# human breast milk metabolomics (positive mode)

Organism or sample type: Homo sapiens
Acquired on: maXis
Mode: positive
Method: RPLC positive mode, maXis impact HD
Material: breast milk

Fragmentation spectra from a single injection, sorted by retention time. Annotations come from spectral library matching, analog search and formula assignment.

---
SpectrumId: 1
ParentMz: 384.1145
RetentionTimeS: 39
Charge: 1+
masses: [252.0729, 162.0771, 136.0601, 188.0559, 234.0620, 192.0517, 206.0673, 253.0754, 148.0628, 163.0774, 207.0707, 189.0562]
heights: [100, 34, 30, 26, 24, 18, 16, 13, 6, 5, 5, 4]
annotation: ["C9H10N5O4+ (piece *n1cnc2c(NC(CC(=O)O)C(=O)O)ncnc21)", null, "C4H10NO4+", null, null, null, null, null, "C6H6N5+", null, null, null]
-> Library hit: S-N6-succinyladenosine; C14H17N5O8; [M+H]+; C(O)C1OC(n2cnc3c(NC(CC(=O)O)C(=O)O)ncnc32)C(O)C1O.

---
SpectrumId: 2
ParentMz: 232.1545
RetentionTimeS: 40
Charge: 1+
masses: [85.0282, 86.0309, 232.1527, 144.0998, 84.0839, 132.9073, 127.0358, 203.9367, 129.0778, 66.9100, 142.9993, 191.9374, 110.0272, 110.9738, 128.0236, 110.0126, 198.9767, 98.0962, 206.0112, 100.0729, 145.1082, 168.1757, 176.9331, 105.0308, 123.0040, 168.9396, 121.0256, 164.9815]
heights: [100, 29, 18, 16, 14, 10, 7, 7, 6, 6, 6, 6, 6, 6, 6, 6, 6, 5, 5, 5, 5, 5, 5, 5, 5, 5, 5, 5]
annotation: ["C4H5O2+", null, "C11H22NO4+ precursor", null, null, null, null, null, null, null, null, null, null, null, null, null, null, "C6H12N+", null, null, null, null, null, null, null, null, null, null]
-> Ion formula C11H22NO4+; adduct and structure open. Confidence 0.98.

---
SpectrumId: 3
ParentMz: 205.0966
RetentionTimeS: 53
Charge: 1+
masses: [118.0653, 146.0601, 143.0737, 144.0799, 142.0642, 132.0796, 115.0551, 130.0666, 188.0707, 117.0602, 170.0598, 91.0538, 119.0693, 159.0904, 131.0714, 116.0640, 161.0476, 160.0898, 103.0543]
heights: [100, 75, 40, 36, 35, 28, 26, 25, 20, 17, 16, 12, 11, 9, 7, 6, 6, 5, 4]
annotation: ["C8H8N+ (piece *c1c[nH]c2ccccc12)", "C9H8NO+ (C2H5NO lost)", null, "C10H10N+ (CH3NO2 lost)", "C10H8N+ (CH5NO2 lost)", "C9H10N+ (piece *Cc1c[nH]c2ccccc12)", "C9H7+ (C2H6N2O2 lost)", "C9H8N+ indolylmethyl (quinolinium)", "C11H10NO2+ (NH3 lost)", null, "C11H8NO+ (H2O + NH3 lost)", "C7H7+", null, "C10H11N2+ tryptophan immonium", null, null, null, null, null]
-> Tryptophan, C11H12N2O2, [M+H]+, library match (level 2). SMILES NC(Cc1c[nH]c2ccccc12)C(=O)O

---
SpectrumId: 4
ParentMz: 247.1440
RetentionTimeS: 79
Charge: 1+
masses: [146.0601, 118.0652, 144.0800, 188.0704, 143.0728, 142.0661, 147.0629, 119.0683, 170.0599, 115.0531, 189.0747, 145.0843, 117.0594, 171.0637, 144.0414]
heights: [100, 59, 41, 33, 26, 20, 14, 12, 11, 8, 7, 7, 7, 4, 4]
annotation: ["C9H8NO+", "C8H8N+", "C10H10N+", "C11H10NO2+ (C3H9N lost)", null, "C10H8N+", null, null, "C11H8NO+ (C3H11NO lost)", "C9H7+", null, null, null, null, null]
-> Ion formula C14H19N2O2+; adduct and structure open. Confidence 1.00.

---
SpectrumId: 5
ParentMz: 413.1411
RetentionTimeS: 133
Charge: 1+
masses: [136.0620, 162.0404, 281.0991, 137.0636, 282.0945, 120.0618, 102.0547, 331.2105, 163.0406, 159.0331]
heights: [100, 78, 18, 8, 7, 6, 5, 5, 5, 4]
annotation: [null, null, null, null, null, null, "C4H8NO2+", null, "C9H7O3+", null]
-> [M+H]+ of C15H20N6O8. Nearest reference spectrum N6-Threonylcarbamoyladenosine, OC(=O)C(NC(=O)Nc1ncnc2c1ncn2C1OC(CO)C(O)C1O)C(C)O; the fit is partial, so an isomer is as likely.

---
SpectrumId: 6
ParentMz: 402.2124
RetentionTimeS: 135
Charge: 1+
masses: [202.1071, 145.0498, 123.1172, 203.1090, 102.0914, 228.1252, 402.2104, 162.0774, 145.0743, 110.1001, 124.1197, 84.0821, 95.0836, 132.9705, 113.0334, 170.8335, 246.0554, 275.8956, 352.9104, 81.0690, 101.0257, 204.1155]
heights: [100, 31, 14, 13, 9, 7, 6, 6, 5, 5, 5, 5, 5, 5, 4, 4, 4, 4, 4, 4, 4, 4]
annotation: ["C9H16NO4+", "C6H9O4+", "C9H15+", null, "C5H12NO+", "C11H18NO4+", "C19H32NO8+ precursor", "C6H12NO4+", null, null, null, "C5H10N+", null, null, null, null, null, null, null, "C6H9+", null, null]
-> C19H32NO8+; most likely C19H31NO8 as [M+H]+. No structure assigned. Confidence 0.93.
Ranked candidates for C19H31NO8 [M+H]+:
CC1(C)CC(OC(=O)CCC(=O)O)CC(C)(C)N1CCOC(=O)CCC(=O)O (in silico): 22%
something else: 78%

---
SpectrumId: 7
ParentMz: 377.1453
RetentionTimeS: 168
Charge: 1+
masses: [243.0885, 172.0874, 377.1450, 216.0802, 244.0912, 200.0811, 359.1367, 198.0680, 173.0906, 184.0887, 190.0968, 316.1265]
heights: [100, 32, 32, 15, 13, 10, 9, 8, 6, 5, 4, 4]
annotation: [null, "C10H10N3+", "C17H21N4O6+ precursor", "C16H10N+", null, "C11H10N3O+", "C17H19N4O5+ (H2O lost)", null, null, null, "C10H12N3O+", null]
-> C17H20N4O6, seen as [M+H]+; assigned to Riboflavin, Cc1cc2nc3c(=O)[nH]c(=O)nc-3n(CC(O)C(O)C(O)CO)c2cc1C. Likely class: Pteridines and derivatives. Confidence 0.90.
Ranked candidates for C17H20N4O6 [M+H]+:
Riboflavin, Cc1cc2nc3c(=O)[nH]c(=O)nc-3n(CC(O)C(O)C(O)CO)c2cc1C: 90%
something else: 10%

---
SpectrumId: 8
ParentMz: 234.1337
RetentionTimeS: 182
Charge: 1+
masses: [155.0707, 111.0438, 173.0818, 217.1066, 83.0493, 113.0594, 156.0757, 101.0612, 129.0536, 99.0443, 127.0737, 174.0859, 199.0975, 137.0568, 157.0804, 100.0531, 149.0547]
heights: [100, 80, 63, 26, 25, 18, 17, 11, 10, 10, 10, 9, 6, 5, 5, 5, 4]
annotation: ["C8H11O3+ (C2H9NO2 lost)", "C6H7O2+", "C8H13O4+ (C2H7NO lost)", "C10H17O5+ (NH3 lost)", "C5H7O+", "C6H9O2+", null, "C5H9O2+", "C6H9O3+", "C5H7O2+", null, null, "C10H15O4+ (H2O + NH3 lost)", null, null, null, null]
-> Ion formula C10H20NO5+; adduct and structure open. Confidence 1.00.

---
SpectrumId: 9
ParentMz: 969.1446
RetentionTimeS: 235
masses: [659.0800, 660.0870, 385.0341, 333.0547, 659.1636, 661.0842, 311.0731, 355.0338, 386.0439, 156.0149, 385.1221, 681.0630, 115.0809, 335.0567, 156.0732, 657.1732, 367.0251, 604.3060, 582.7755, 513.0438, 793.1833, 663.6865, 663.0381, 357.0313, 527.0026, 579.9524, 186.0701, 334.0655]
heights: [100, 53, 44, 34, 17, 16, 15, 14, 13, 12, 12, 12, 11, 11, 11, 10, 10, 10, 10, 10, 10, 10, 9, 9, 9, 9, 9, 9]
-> Not annotated.

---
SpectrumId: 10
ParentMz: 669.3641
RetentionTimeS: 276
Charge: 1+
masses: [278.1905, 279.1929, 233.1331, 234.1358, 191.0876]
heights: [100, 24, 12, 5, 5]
annotation: [null, null, "C18H17+", null, "C15H11+"]
-> Ion formula C42H50N2NaO4+; adduct and structure open. Confidence 0.91.
Ranked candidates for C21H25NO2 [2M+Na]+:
CN(C)CCCC1(OC=O)c2ccccc2CCc2ccccc21 (in silico): 15%
something else: 85%

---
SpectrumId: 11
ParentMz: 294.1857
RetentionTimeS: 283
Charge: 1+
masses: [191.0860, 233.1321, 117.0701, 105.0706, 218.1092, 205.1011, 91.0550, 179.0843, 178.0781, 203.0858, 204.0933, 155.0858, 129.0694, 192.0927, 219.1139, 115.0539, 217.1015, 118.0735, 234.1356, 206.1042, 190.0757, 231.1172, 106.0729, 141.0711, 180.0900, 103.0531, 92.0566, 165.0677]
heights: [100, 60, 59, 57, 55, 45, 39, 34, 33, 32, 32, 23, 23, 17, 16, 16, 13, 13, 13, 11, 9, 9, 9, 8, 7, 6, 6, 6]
annotation: ["C15H11+", "C18H17+ (C2H7NO lost)", "C9H9+", "C8H9+", null, "C16H13+ (C4H11NO lost)", "C7H7+", "C14H11+", null, null, null, "C12H11+", "C10H9+", null, null, "C9H7+", "C17H13+ (C3H11NO lost)", null, null, null, null, "C18H15+ (C2H9NO lost)", null, "C11H9+", null, "C8H7+", null, null]
-> Ion formula C20H24NO+; adduct and structure open. Confidence 1.00.

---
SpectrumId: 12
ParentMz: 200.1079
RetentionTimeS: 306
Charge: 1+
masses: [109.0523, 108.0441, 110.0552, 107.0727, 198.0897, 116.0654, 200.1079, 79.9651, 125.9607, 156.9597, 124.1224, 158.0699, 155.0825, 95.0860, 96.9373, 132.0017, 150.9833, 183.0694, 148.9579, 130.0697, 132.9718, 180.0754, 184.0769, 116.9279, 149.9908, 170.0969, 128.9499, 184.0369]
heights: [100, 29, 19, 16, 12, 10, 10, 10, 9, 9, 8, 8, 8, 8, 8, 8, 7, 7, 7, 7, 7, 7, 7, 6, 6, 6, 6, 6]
annotation: [null, "C6H6NO+ (C7H8 lost)", null, null, null, null, "C13H14NO+ precursor", null, null, null, null, null, null, "C7H11+", null, null, null, null, null, null, null, null, "C12H10NO+ (CH4 lost)", null, null, "C12H12N+ (CH2O lost)", null, null]
-> C13H14NO+; most likely C13H13NO as [M+H]+. No structure assigned. Confidence 0.96.
Ranked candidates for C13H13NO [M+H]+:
p-(p-Toluidino)phenol, Cc1ccc(Nc2ccc(O)cc2)cc1: 24%
something else: 76%
